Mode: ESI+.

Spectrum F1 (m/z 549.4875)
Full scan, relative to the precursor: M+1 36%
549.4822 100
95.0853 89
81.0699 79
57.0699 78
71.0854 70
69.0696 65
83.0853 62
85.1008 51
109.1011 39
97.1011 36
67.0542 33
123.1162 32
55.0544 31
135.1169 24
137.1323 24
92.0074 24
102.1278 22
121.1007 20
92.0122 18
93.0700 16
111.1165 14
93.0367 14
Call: Not annotated. Observed at 23.3 min. Energy setting: 30.

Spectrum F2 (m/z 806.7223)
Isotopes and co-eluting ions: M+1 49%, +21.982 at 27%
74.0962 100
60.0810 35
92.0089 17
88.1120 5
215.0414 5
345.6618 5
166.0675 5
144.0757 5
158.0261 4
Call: Composition C50H96NO6+; not identified further. Class: Glycerolipids. Confidence 0.93. Observed at 23.3 min. Energy setting: 30.

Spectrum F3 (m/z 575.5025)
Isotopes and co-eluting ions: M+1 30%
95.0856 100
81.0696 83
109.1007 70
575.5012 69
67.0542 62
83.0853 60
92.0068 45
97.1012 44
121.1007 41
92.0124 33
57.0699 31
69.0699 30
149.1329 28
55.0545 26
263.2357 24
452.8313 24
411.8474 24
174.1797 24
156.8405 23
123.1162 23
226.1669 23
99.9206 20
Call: Tentative composition C37H67O4+. Confidence 0.78. Observed at 23.3 min. Energy setting: 30.
Peak assignments: 55.0545: C4H7+; 57.0699: C4H9+; 67.0542: C5H7+; 69.0699: C5H9+; 81.0696: C6H9+; 83.0853: C6H11+; 95.0856: C7H11+; 97.1012: C7H13+; 109.1007: C8H13+; 121.1007: C9H13+; 123.1162: C9H15+; 149.1329: C11H17+; 263.2357: C18H31O+; 575.5012: C37H67O4+ precursor

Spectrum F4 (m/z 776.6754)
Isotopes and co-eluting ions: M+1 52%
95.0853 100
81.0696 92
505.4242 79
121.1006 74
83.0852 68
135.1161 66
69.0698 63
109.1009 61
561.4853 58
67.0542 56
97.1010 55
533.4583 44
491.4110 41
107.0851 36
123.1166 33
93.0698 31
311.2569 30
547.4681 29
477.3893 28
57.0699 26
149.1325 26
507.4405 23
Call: Lipid: TG 45:3 (C48H86O6, [M+NH4]+). Sum composition; the individual chains are not resolved. Observed at 23.4 min. Energy setting: 30.
Peak assignments: 57.0699: C4H9+; 67.0542: C5H7+; 69.0698: C5H9+; 81.0696: C6H9+; 83.0852: C6H11+; 93.0698: C7H9+; 95.0853: C7H11+; 97.1010: C7H13+; 107.0851: C8H11+; 109.1009: C8H13+; 121.1006: C9H13+; 123.1166: C9H15+; 135.1161: C10H15+; 149.1325: C11H17+; 311.2569: C19H35O3+; 505.4242: C32H57O4+; 507.4405: C32H59O4+; 561.4853: C36H65O4+

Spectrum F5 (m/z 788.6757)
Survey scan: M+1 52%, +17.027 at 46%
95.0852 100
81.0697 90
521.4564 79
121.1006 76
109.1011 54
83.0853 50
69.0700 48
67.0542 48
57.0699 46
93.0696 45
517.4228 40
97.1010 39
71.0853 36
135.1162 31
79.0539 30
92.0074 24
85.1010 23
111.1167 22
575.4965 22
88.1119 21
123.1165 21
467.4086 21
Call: Composition C49H90NO6+; not identified further. Class: Glycerolipids. Confidence 0.97. Observed at 23.4 min. Energy setting: 30.
Peak assignments: 57.0699: C4H9+; 67.0542: C5H7+; 69.0700: C5H9+; 71.0853: C5H11+; 79.0539: C6H7+; 81.0697: C6H9+; 83.0853: C6H11+; 85.1010: C6H13+; 93.0696: C7H9+; 95.0852: C7H11+; 97.1010: C7H13+; 109.1011: C8H13+; 111.1167: C8H15+; 121.1006: C9H13+; 123.1165: C9H15+; 135.1162: C10H15+; 467.4086: C29H55O4+; 517.4228: C33H57O4+; 521.4564: C33H61O4+

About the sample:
Organism: Mus musculus
Acquired on: Thermo Q Exactive Orbitrap
Genotype: wild type
Material: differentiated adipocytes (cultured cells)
Dose: 100 uM
Strain: 3T3-L1
Treatment: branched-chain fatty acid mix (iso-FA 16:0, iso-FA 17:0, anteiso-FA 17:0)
Time: 96 h
Data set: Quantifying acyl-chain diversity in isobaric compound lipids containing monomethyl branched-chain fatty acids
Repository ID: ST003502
